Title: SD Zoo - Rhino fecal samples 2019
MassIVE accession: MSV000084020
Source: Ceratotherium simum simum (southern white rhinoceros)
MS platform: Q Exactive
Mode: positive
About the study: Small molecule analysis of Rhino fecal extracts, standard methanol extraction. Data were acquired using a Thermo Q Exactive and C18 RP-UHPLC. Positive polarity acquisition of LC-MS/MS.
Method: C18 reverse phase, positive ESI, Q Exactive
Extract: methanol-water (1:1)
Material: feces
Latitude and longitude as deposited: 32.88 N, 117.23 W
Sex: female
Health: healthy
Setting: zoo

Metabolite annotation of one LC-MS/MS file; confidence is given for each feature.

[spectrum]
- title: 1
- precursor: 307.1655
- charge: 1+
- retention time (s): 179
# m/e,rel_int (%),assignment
133.1010,5.66,C10H13+ (loss of C6H10N2O4)
136.0761,12.93,C8H10NO+ (loss of C8H13NO3)
138.0914,31.64,C8H12NO+ (loss of C8H11NO3)
152.0706,16.03,C8H10NO2+ (loss of C8H13NO2)
164.0707,100.00,C9H10NO2+ (loss of C7H13NO2)
170.0816,9.53,C8H12NO3+ (loss of C8H11NO)
182.0810,24.21,C9H12NO3+ (loss of C7H11NO)
202.1106,7.06,
258.8452,5.92,
Ion formula C16H23N2O4+; adduct and structure open.

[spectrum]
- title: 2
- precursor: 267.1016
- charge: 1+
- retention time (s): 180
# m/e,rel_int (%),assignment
107.0489,44.38,C7H7O+ (loss of C10H8O2)
145.0644,12.73,C10H9O+ (loss of C7H6O2)
207.0805,18.69,C15H11O+ (loss of C2H4O2)
221.0964,21.27,C16H13O+ (loss of CH2O2)
225.0903,69.22,C15H13O2+ (loss of C2H2O)
239.1077,14.43,
249.0895,34.61,
267.0989,100.00,precursor
Ion formula C17H15O3+; adduct and structure open.

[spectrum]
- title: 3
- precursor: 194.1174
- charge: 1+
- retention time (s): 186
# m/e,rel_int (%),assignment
56.9652,1.85,
58.0656,19.24,C3H8N+ (loss of C8H8O2)
81.0699,7.35,C6H9+ (loss of C5H7NO2)
84.9597,9.83,
91.0543,1.62,
93.0699,3.98,C7H9+ (loss of C4H7NO2)
95.0855,4.40,C7H11+ (loss of C4H5NO2)
97.0645,2.52,
107.0489,4.29,C7H7O+ (loss of C4H9NO)
107.0853,2.67,C8H11+ (loss of C3H5NO2)
121.1015,2.39,
133.1009,2.20,
135.0439,65.97,C8H7O2+ (loss of C3H9N)
135.1164,5.90,C10H15+ (loss of CHNO2)
136.0470,2.08,
147.1169,2.13,
149.0958,2.62,
149.1324,3.07,
153.0545,2.04,
159.1168,2.79,
177.1270,3.04,
194.1173,100.00,precursor
Ion formula C11H16NO2+; adduct and structure open.
Possible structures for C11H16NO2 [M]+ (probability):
(4-carboxyphenyl)methyl-trimethylazanium, C[N+](C)(C)Cc1ccc(C(=O)O)cc1 (0.30)
something else (0.70)

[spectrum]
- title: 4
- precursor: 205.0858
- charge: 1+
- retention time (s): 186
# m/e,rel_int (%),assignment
113.9637,2.93,
116.8411,1.50,
131.9743,2.03,
145.0647,100.00,C10H9O+ (loss of C2H4O2)
145.1012,3.11,
146.0678,2.98,
159.0804,23.17,C11H11O+ (loss of CH2O2)
160.0837,1.73,
187.0440,1.52,
187.0755,44.29,C12H11O2+ (loss of H2O)
188.0797,2.17,
205.0855,15.70,precursor
Ion formula C12H13O3+; adduct and structure open.

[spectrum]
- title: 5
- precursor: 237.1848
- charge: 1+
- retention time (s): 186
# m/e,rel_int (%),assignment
57.0706,7.19,C4H9+ (loss of C11H16O2)
67.0546,13.61,C5H7+ (loss of C10H18O2)
69.0703,10.58,C5H9+ (loss of C10H16O2)
81.0698,35.96,C6H9+ (loss of C9H16O2)
83.0857,7.86,C6H11+ (loss of C9H14O2)
91.8655,6.99,
95.0855,100.00,C7H11+ (loss of C8H14O2)
97.1010,11.24,C7H13+ (loss of C8H12O2)
98.0692,6.98,
107.0855,21.34,C8H11+ (loss of C7H14O2)
109.1012,73.05,C8H13+ (loss of C7H12O2)
119.0854,7.85,C9H11+ (loss of C6H14O2)
121.1013,39.58,C9H13+ (loss of C6H12O2)
123.0807,10.46,C8H11O+ (loss of C7H14O)
123.1169,34.69,C9H15+ (loss of C6H10O2)
135.1168,11.48,C10H15+ (loss of C5H10O2)
137.1328,18.55,C10H17+ (loss of C5H8O2)
139.1115,8.15,C9H15O+ (loss of C6H10O)
163.1115,8.86,C11H15O+ (loss of C4H10O)
177.1631,10.27,C13H21+ (loss of C2H4O2)
219.1750,13.40,C15H23O+ (loss of H2O)
237.1857,37.26,precursor
Likely formula C15H24O2 ([M+H]+, ion C15H25O2+).

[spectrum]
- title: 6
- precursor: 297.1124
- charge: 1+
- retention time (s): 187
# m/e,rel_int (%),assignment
107.0490,100.00,C7H7O+ (loss of C11H10O3)
145.0646,26.44,C10H9O+ (loss of C8H8O3)
233.0961,11.30,C17H13O+ (loss of CH2O2 + H2O)
249.0909,10.98,C17H13O2+ (loss of CH4O2)
251.1068,24.48,C17H15O2+ (loss of CH2O2)
261.0905,22.88,C18H13O2+ (loss of 2 H2O)
278.0885,15.61,
279.0932,20.25,
297.1117,52.54,precursor
Likely formula C18H16O4 ([M+H]+, ion C18H17O4+).

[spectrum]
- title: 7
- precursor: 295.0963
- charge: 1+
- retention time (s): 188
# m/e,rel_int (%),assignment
107.0492,11.08,C7H7O+ (loss of C11H8O3)
108.8766,3.91,
121.0282,33.20,C7H5O2+ (loss of C11H10O2)
145.0649,4.35,C10H9O+ (loss of C8H6O3)
173.0595,5.33,C11H9O2+ (loss of C7H6O2)
201.0547,12.88,C12H9O3+ (loss of C6H6O)
207.0793,5.11,
211.0754,43.68,C14H11O2+ (loss of C4H4O2)
221.0969,6.68,C16H13O+ (loss of C2H2O3)
231.0805,4.51,C17H11O+ (loss of CH2O2 + H2O)
249.0910,18.02,C17H13O2+ (loss of CH2O2)
253.0859,60.69,C16H13O3+ (loss of C2H2O)
267.1020,20.52,C17H15O3+ (loss of CO)
277.0862,100.00,C18H13O3+ (loss of H2O)
278.0901,7.64,
278.1774,5.08,
295.0961,89.21,precursor
Ion formula C18H15O4+; adduct and structure open.

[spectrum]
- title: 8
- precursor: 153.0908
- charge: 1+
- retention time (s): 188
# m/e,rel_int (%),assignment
55.0182,6.00,C3H3O+ (loss of C6H10O)
55.0546,5.01,C4H7+ (loss of C5H6O2)
70.9421,4.98,
71.0131,2.74,C3H3O2+ (loss of C6H10)
79.0545,17.66,C6H7+ (loss of C3H6O2)
81.0700,17.86,C6H9+ (loss of C3H4O2)
91.0540,5.41,C7H7+ (loss of C2H6O2)
93.0699,50.15,C7H9+ (loss of C2H4O2)
95.0491,3.44,C6H7O+ (loss of C3H6O)
97.0648,3.64,C6H9O+ (loss of C3H4O)
97.1010,3.57,C7H13+ (loss of C2O2)
107.0855,41.97,C8H11+ (loss of CH2O2)
109.0648,24.05,C7H9O+ (loss of C2H4O)
111.0803,17.93,C7H11O+ (loss of C2H2O)
111.9683,6.41,
117.0697,7.37,C9H9+ (loss of 2 H2O)
125.0959,8.01,C8H13O+ (loss of CO)
127.0755,9.84,C7H11O2+ (loss of C2H2)
129.9791,3.15,
135.0804,58.94,C9H11O+ (loss of H2O)
136.0839,4.17,
153.0909,100.00,precursor
Ion formula C9H13O2+; adduct and structure open.

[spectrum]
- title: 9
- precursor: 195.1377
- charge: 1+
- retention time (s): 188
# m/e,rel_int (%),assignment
56.9651,8.98,
58.0656,20.53,
81.0699,24.48,C6H9+ (loss of C6H10O2)
84.9598,30.22,
93.0700,18.32,C7H9+ (loss of C5H10O2)
95.0854,21.83,C7H11+ (loss of C5H8O2)
107.0852,27.51,C8H11+ (loss of C4H8O2)
113.9635,24.87,
119.0856,11.35,C9H11+ (loss of C3H8O2)
121.1009,12.35,C9H13+ (loss of C3H6O2)
133.1008,9.63,C10H13+ (loss of C2H6O2)
135.0442,60.25,
135.1167,88.67,C10H15+ (loss of C2H4O2)
136.0473,17.33,
137.0960,100.00,C9H13O+ (loss of C3H6O)
138.0991,9.69,
149.1324,11.57,C11H17+ (loss of CH2O2)
151.1110,13.21,C10H15O+ (loss of C2H4O)
153.0545,11.49,
159.1166,19.76,C12H15+ (loss of 2 H2O)
177.1271,61.82,C12H17O+ (loss of H2O)
195.1380,19.20,precursor
Ion formula C12H19O2+; adduct and structure open.

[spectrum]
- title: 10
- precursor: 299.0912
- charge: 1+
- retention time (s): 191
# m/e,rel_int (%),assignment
107.0487,1.43,
146.0572,2.85,
164.0701,1.42,
171.0448,1.35,
179.0850,1.87,
183.0800,2.50,
197.0960,3.59,
207.0804,5.87,C15H11O+ (loss of C2H4O4)
210.0671,2.42,
211.0752,11.13,C14H11O2+ (loss of C3H4O3)
225.0909,33.54,C15H13O2+ (loss of C2H2O3)
226.0935,2.08,
227.0701,1.50,
235.0750,1.72,
245.0724,1.53,
253.0858,100.00,C16H13O3+ (loss of CH2O2)
254.0893,9.48,
257.0806,54.93,C15H13O4+ (loss of C2H2O)
258.0843,4.66,
271.0957,13.99,C16H15O4+ (loss of CO)
281.0810,9.11,C17H13O4+ (loss of H2O)
299.0913,92.63,precursor
Ion formula C17H15O5+; adduct and structure open.

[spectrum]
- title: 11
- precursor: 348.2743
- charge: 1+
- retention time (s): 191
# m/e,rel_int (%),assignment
60.0448,16.20,C2H6NO+
93.0691,4.26,C7H9+
94.0650,12.38,C6H8N+
169.7983,4.69,
276.2322,4.77,C18H30NO+ (loss of H8O4)
294.2427,6.85,C18H32NO2+ (loss of 3 H2O)
295.0961,12.56,
312.2527,21.46,C18H34NO3+ (loss of 2 H2O)
330.2634,28.12,C18H36NO4+ (loss of H2O)
348.2744,100.00,precursor
Likely formula C18H37NO5 ([M+H]+, ion C18H38NO5+).
Possible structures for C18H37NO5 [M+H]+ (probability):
OCCCCCCCCCCCCC(O)C1NC(CO)C(O)C1O (0.18)
Broussonetine M, OCCCC(O)CCCCCCCCCC1NC(CO)C(O)C1O (0.13)
OCCCCC(O)CCCCCCCCC1NC(CO)C(O)C1O (0.08)
something else (0.61)

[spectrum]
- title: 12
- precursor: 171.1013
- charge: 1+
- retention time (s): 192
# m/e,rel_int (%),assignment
55.0183,9.33,C3H3O+ (loss of C6H12O2)
55.0547,100.00,C4H7+ (loss of C5H8O3)
67.0545,11.92,C5H7+ (loss of C4H8O3)
69.0339,7.31,C4H5O+ (loss of C5H10O2)
69.0701,13.24,C5H9+ (loss of C4H6O3)
72.0447,3.59,
79.0543,16.04,C6H7+ (loss of C3H8O3)
81.0700,18.15,C6H9+ (loss of C3H6O3)
83.0492,3.42,
83.0856,52.93,C6H11+ (loss of C3H4O3)
88.9531,3.52,
89.0708,3.67,
89.9398,3.41,
93.0699,3.54,
97.1011,81.20,C7H13+ (loss of C2H2O3)
107.0855,16.93,C8H11+ (loss of CH2O2 + H2O)
111.0802,4.13,C7H11O+ (loss of C2H4O2)
125.0961,18.69,C8H13O+ (loss of CH2O2)
125.9609,4.67,
130.9661,5.60,
135.0802,3.17,
148.9771,12.39,
Ion formula C9H15O3+; adduct and structure open.

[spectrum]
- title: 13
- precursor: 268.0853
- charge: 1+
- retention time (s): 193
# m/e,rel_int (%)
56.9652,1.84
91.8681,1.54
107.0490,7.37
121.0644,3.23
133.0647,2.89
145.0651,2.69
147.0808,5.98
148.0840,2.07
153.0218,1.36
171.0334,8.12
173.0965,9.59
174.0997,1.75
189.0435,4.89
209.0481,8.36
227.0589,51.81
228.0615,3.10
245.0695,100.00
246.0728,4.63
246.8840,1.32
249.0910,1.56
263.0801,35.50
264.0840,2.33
No confident match or formula.

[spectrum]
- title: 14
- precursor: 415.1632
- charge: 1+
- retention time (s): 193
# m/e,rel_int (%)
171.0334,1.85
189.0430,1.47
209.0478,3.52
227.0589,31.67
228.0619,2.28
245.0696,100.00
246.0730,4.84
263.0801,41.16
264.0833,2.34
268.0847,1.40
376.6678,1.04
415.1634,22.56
Not annotated.

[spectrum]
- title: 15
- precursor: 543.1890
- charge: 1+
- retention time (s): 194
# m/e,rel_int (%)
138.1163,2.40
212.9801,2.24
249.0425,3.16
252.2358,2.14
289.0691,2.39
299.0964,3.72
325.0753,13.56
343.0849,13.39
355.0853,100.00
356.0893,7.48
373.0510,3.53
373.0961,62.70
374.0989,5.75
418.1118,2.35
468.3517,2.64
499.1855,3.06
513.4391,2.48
Unassigned.

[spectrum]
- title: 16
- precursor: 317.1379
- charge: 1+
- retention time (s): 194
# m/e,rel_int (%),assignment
107.0491,92.43,C7H7O+
108.0524,4.11,
133.0647,100.00,C9H9O+ (loss of C9H12O4)
134.0678,4.43,
145.0647,26.20,C10H9O+ (loss of C8H12O4)
159.0806,10.52,C11H11O+ (loss of C7H10O4)
161.0597,23.14,C10H9O2+ (loss of C8H12O3)
165.1064,2.36,
179.0701,8.92,C10H11O3+ (loss of C8H10O2)
187.0752,46.17,C12H11O2+ (loss of C6H10O3)
188.0778,2.39,
205.0859,14.43,C12H13O3+ (loss of C6H8O2)
205.1029,2.63,
221.0960,3.33,
235.1130,3.67,
239.1067,11.36,C16H15O2+ (loss of C2H6O3)
253.0864,3.98,
257.0815,4.84,C15H13O4+ (loss of C3H8O)
263.1063,29.93,C18H15O2+ (loss of 3 H2O)
264.1098,5.35,
281.1171,80.86,C18H17O3+ (loss of 2 H2O)
282.1204,10.39,
Likely formula C18H20O5 ([M+H]+, ion C18H21O5+).

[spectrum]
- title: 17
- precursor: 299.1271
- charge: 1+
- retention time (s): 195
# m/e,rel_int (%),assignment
107.0491,82.28,C7H7O+ (loss of C11H12O3)
131.0491,4.40,
133.0647,35.57,C9H9O+ (loss of C9H10O3)
145.0647,22.53,C10H9O+ (loss of C8H10O3)
149.0595,3.45,C9H9O2+ (loss of C9H10O2)
159.0804,6.30,C11H11O+ (loss of C7H8O3)
161.0596,22.94,C10H9O2+ (loss of C8H10O2)
179.0700,9.93,C10H11O3+ (loss of C8H8O)
187.0753,31.98,C12H11O2+ (loss of C6H8O2)
205.0857,8.22,C12H13O3+ (loss of C6H6O)
225.0909,5.70,
235.1117,8.66,C17H15O+ (loss of CH2O2 + H2O)
239.1067,12.29,C16H15O2+ (loss of C2H4O2)
245.0968,4.38,
253.0858,11.97,
257.0805,7.62,
263.1066,94.68,C18H15O2+ (loss of 2 H2O)
264.1100,11.42,
271.0960,7.21,
281.1171,100.00,C18H17O3+ (loss of H2O)
282.1205,11.43,
299.1299,7.55,precursor
Tentative: Enterolactone (C18H18O4, [M+H]+), O=C1OCC(Cc2cccc(O)c2)C1Cc1cccc(O)c1, or a close isomer. Belongs to Furanoid lignans.

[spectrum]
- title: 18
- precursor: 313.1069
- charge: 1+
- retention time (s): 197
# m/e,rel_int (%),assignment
73.9777,5.07,
123.0444,5.66,C7H7O2+ (loss of C11H10O3)
145.0653,7.26,C10H9O+ (loss of C8H8O4)
178.0864,10.70,
214.0573,5.06,
231.0818,7.09,
249.0911,100.00,C17H13O2+ (loss of CH2O2 + H2O)
250.0947,9.67,
253.0855,7.79,C16H13O3+ (loss of C2H4O2)
258.1506,13.12,
274.0294,5.57,
313.1049,7.40,precursor
Ion formula C18H17O5+; adduct and structure open.
Possible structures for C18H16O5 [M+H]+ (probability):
O=C(O)CCC1(CCC(=O)O)C(=O)c2cccc3cccc1c23 (0.10)
O=C1C2=C(C(=O)c3ccccc31)C(O)C1CC(O)CCC1=C2O (0.04)
something else (0.86)

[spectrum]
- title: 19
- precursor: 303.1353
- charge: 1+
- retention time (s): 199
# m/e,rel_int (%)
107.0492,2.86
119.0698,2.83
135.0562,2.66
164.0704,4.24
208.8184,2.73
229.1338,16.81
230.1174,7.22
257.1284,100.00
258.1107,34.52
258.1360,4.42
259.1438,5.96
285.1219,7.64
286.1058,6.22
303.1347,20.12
No annotation.

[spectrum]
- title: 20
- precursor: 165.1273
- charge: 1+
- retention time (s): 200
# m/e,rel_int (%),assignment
57.0340,7.77,C3H5O+ (loss of C8H12)
67.0546,14.69,C5H7+ (loss of C6H10O)
79.0545,12.09,C6H7+ (loss of C5H10O)
81.0700,27.08,C6H9+ (loss of C5H8O)
91.0544,15.21,C7H7+ (loss of C4H10O)
93.0699,21.03,C7H9+ (loss of C4H8O)
95.0490,8.94,C6H7O+ (loss of C5H10)
95.0856,12.32,C7H11+ (loss of C4H6O)
97.0649,17.70,C6H9O+ (loss of C5H8)
105.0699,33.86,C8H9+ (loss of C3H8O)
107.0854,13.76,C8H11+ (loss of C3H6O)
119.0854,27.25,C9H11+ (loss of C2H6O)
120.0812,13.06,
121.1011,30.05,C9H13+ (loss of C2H4O)
123.0802,8.45,C8H11O+ (loss of C3H6)
124.0865,8.11,
136.0758,16.10,
141.9774,16.81,
142.0259,11.62,
147.1169,47.44,C11H15+ (loss of H2O)
148.0866,7.46,
165.1273,100.00,precursor
Precursor ion composition C11H17O+; no structure assigned.
